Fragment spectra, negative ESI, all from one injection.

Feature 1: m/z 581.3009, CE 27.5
71.0138, 4 <C3H3O2-> / 78.9859, 4 <CH3O2S-> / 79.9574, 4 / 80.9651, 37 <HO3S-> / 85.0295, 2 <C4H5O2-> / 94.9807, 10 <CH3O3S-> / 101.0243, 3 <C4H5O3-> / 106.9809, 2 <C2H3O3S-> / 125.0241, 4 <C6H5O3-> / 134.9757, 4 <C3H3O4S-> / 148.9913, 5 <C4H5O4S-> / 152.9865, 7 <C3H5O5S-> / 164.9864, 17 <C4H5O5S-> / 206.9969, 5 <C6H7O6S-> / 225.0077, 23 <C6H9O7S-> / 281.2487, 5 <C18H33O2-> / 299.0443, 7 <C9H15O9S-> / 581.3009, 100 <C27H49O11S- precursor>
-> C27H49O11S-; most likely C27H50O11S as [M-H]-. No structure assigned. Likely class: Glycerolipids. (p = 0.99).

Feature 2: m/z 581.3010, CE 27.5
71.0140, 3 <C3H3O2-> / 78.9859, 3 <CH3O2S-> / 79.9575, 3 / 80.9651, 37 <HO3S-> / 87.0085, 2 <C3H3O3-> / 94.9808, 9 <CH3O3S-> / 101.0244, 2 <C4H5O3-> / 122.9756, 2 <C2H3O4S-> / 125.0242, 3 <C6H5O3-> / 134.9756, 3 <C3H3O4S-> / 148.9915, 6 <C4H5O4S-> / 152.9864, 6 <C3H5O5S-> / 164.9863, 13 <C4H5O5S-> / 206.9974, 3 <C6H7O6S-> / 225.0076, 21 <C6H9O7S-> / 281.2503, 3 / 299.0438, 4 <C9H15O9S-> / 581.3011, 100 <C27H49O11S- precursor>
-> C27H49O11S-; most likely C27H50O11S as [M-H]-. No structure assigned. Likely class: Glycerolipids. (p = 0.99).

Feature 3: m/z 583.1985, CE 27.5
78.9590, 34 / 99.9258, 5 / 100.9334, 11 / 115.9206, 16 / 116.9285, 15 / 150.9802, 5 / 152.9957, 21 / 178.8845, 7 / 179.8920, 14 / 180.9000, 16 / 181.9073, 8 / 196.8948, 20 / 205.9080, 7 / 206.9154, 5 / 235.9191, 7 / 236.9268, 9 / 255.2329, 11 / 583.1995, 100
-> No confident match or formula.

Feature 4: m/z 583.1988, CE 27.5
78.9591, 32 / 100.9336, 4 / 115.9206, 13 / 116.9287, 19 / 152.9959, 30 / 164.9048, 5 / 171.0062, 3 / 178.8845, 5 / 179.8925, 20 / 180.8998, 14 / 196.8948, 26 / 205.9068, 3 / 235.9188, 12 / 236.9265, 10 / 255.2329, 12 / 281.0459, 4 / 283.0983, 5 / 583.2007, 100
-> No confident match or formula.

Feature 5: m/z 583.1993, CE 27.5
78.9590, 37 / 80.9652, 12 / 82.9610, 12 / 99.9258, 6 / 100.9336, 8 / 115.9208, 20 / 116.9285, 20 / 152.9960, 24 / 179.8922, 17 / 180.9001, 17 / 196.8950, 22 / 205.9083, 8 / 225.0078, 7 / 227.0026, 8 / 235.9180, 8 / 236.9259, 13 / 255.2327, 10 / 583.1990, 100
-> Not annotated.

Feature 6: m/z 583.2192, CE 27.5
59.0139, 56 <C2H3O2-> / 61.9883, 13 / 149.0245, 17 <C8H5O3-> / 150.0322, 68 <C8H6O3-•> / 159.1027, 100 <C8H15O3-> / 164.0476, 9 / 165.0557, 95 <C9H9O3-> / 180.0421, 10 / 195.0667, 36 <C10H11O4-> / 326.1164, 6 / 327.0871, 7 <C18H15O6-> / 339.0868, 10 <C19H15O6-> / 342.1145, 11 / 357.1358, 15 <C20H21O6-> / 369.1338, 18 <C21H21O6-> / 423.2244, 20 / 535.1979, 42 <C30H31O9-> / 583.2195, 28 <C31H35O11- precursor>
-> The ion is C31H35O11-. (p = 1.00).

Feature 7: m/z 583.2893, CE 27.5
78.9590, 20 <O3P-> / 96.9696, 6 <H2O4P-> / 152.9959, 61 <C3H6O5P-> / 223.0018, 9 <C6H8O7P-> / 241.0121, 20 <C6H10O8P-> / 267.2330, 83 <C17H31O2-> / 315.0482, 5 <C9H16O10P-> / 583.2896, 100 <C26H48O12P- precursor>
-> Level 3: LPI 17:1 | C26H49O12P | [M-H]-.

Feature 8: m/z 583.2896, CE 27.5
78.9589, 30 <O3P-> / 152.9958, 62 <C3H6O5P-> / 241.0117, 30 <C6H10O8P-> / 267.2058, 5 / 267.2331, 93 <C17H31O2-> / 583.2907, 100 <C26H48O12P- precursor>
-> lysophosphatidylinositol; LPI 17:1; C26H49O12P; [M-H]-.

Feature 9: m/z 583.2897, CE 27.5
78.9590, 24 <O3P-> / 152.9958, 67 <C3H6O5P-> / 223.0020, 11 <C6H8O7P-> / 241.0119, 21 <C6H10O8P-> / 267.2331, 96 <C17H31O2-> / 315.0497, 5 <C9H16O10P-> / 583.2892, 100 <C26H48O12P- precursor>
-> Lipid: LPI 17:1 (C26H49O12P, [M-H]-).

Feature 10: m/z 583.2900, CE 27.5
78.9590, 21 <O3P-> / 96.9698, 6 <H2O4P-> / 152.9959, 65 <C3H6O5P-> / 223.0018, 9 <C6H8O7P-> / 241.0119, 18 <C6H10O8P-> / 267.2332, 94 <C17H31O2-> / 315.0491, 7 <C9H16O10P-> / 583.2892, 100 <C26H48O12P- precursor>
-> Level 3: LPI 17:1 | C26H49O12P | [M-H]-.

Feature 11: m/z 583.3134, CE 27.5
59.0138, 100 <C2H3O2-> / 71.0138, 8 <C3H3O2-> / 73.0294, 5 <C3H5O2-> / 85.0295, 6 <C4H5O2-> / 101.0243, 13 <C4H5O3-> / 113.0245, 5 <C5H5O3-> / 463.2678, 7 / 481.2827, 18 <C26H41O8-> / 523.2917, 60 <C28H43O9->
-> The ion is C30H47O11-. (p = 0.98).

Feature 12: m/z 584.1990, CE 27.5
61.9883, 100 / 130.0876, 10 <C6H12NO2-> / 172.0979, 12 <C8H14NO3->
-> The ion is best explained as C26H34NO14-.

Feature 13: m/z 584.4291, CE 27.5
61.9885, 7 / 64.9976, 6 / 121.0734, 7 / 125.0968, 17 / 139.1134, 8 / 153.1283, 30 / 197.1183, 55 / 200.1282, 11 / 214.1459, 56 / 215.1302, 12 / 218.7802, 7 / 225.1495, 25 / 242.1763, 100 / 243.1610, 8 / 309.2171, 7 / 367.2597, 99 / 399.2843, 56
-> No confident match or formula.

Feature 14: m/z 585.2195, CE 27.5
57.0346, 15 <C3H5O-> / 59.0138, 34 <C2H3O2-> / 99.0451, 18 <C5H7O2-> / 101.0242, 8 <C4H5O3-> / 125.0241, 8 <C6H5O3-> / 134.0371, 10 <C8H6O2-•> / 137.0607, 8 <C8H9O2-> / 139.0764, 100 <C8H11O2-> / 149.0608, 9 <C9H9O2-> / 161.0457, 8 <C6H9O5-> / 168.0793, 18 <C9H12O3-•> / 178.0275, 12 <C9H6O4-•> / 187.1124, 12 <C13H15O-> / 193.0505, 17 <C10H9O4-> / 205.1233, 27 <C13H17O2-> / 279.1241, 35 <C15H19O5-> / 423.1671, 75 <C21H27O9-> / 585.2181, 47 <C27H37O14- precursor>
-> The ion is C27H37O14-. (p = 1.00).

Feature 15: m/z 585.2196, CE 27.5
59.0137, 10 <C2H3O2-> / 89.0243, 7 <C3H5O3-> / 99.0086, 8 <C4H3O3-> / 113.0241, 6 <C5H5O3-> / 149.0245, 33 <C8H5O3-> / 164.0479, 100 <C9H8O3-•> / 179.0713, 10 <C10H11O3-> / 190.0277, 11 <C10H6O4-•> / 205.0505, 15 <C11H9O4-> / 223.0613, 95 <C11H11O5-> / 585.2164, 37 <C27H37O14- precursor>
-> C27H37O14-; most likely C27H38O14 as [M-H]-. No structure assigned. (p = 0.95).

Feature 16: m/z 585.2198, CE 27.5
57.0346, 17 <C3H5O-> / 59.0138, 24 <C2H3O2-> / 99.0452, 14 <C5H7O2-> / 101.0245, 4 <C4H5O3-> / 124.0527, 5 / 137.0610, 7 <C8H9O2-> / 139.0765, 100 <C8H11O2-> / 161.0454, 7 <C6H9O5-> / 168.0794, 21 <C9H12O3-•> / 187.1127, 11 <C13H15O-> / 205.1235, 39 <C13H17O2-> / 231.1032, 5 <C14H15O3-> / 235.1338, 5 <C14H19O3-> / 279.1241, 48 <C15H19O5-> / 321.1345, 7 <C17H21O6-> / 423.1671, 23 <C21H27O9-> / 441.1777, 17 <C21H29O10-> / 585.2198, 77 <C27H37O14- precursor>
-> C27H37O14-; most likely C27H38O14 as [M-H]-. No structure assigned. (p = 0.99).

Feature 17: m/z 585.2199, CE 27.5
59.0139, 9 <C2H3O2-> / 71.0137, 3 <C3H3O2-> / 72.9930, 41 <C2HO3-> / 73.0293, 4 <C3H5O2-> / 83.0137, 4 <C4H3O2-> / 89.0242, 3 <C3H5O3-> / 101.0243, 4 <C4H5O3-> / 113.0245, 3 <C5H5O3-> / 123.0451, 14 <C7H7O2-> / 135.0453, 18 <C8H7O2-> / 139.1131, 5 <C9H15O-> / 179.0350, 48 <C9H7O4-> / 181.1231, 3 <C11H17O2-> / 183.1026, 6 <C10H15O3-> / 197.0457, 52 <C9H9O5-> / 225.1137, 8 <C12H17O4-> / 243.1234, 4 <C12H19O5-> / 585.2180, 100 <C27H37O14- precursor>
-> The ion is C27H37O14-. (p = 0.98).

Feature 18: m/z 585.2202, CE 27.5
57.0345, 21 <C3H5O-> / 59.0138, 34 <C2H3O2-> / 99.0451, 23 <C5H7O2-> / 101.0243, 10 <C4H5O3-> / 125.0243, 30 <C6H5O3-> / 137.0605, 14 <C8H9O2-> / 139.0765, 59 <C8H11O2-> / 168.0792, 16 <C9H12O3-•> / 187.1129, 27 <C13H15O-> / 191.0563, 11 <C7H11O6-> / 205.1235, 82 <C13H17O2-> / 235.1340, 12 <C14H19O3-> / 279.1238, 66 <C15H19O5-> / 303.1235, 10 <C17H19O5-> / 321.1353, 16 <C17H21O6-> / 423.1667, 30 <C21H27O9-> / 441.1766, 10 <C21H29O10-> / 585.2201, 100 <C27H37O14- precursor>
-> C27H37O14-; most likely C27H38O14 as [M-H]-. No structure assigned. (p = 0.98).

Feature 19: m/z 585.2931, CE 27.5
59.0139, 100 <C2H3O2-> / 61.9884, 7 / 71.0137, 31 <C3H3O2-> / 73.0294, 16 <C3H5O2-> / 85.0296, 15 <C4H5O2-> / 89.0246, 21 <C3H5O3-> / 101.0245, 34 <C4H5O3-> / 113.0245, 21 <C5H5O3-> / 127.0398, 5 / 179.0566, 5 <C6H11O6-> / 191.0559, 7 / 214.1456, 4 / 481.2803, 15 <C26H41O8-> / 499.2916, 7 <C26H43O9-> / 541.3028, 42 <C28H45O10->
-> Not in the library, but it fragments like a known compound (C=C1C(OC2OC(CO)C(O)C(O)C2O)CC2C(C)(C)C(O)CCC2(C)C1CCC(C)=CCOC(=O)CC(=O)O) offset by +15.9949 = +O. So [M-H]- of C29H46O12. Suggests an extra oxygen (hydroxylated or oxidized form). Treat the relationship as a lead only. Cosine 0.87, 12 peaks.

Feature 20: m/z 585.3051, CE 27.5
78.9591, 19 <O3P-> / 96.9693, 7 <H2O4P-> / 152.9958, 46 <C3H6O5P-> / 241.0119, 31 <C6H10O8P-> / 269.2488, 86 <C17H33O2-> / 315.0491, 6 <C9H16O10P-> / 585.3051, 100 <C26H50O12P- precursor>
-> Fragments are those of a lysophosphatidylinositol. Mass fits LPI 17:0, C26H51O12P, as [M-H]-.

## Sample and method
Species named by the depositors: Coptis chinensis
MS platform: Q Exactive
Dataset: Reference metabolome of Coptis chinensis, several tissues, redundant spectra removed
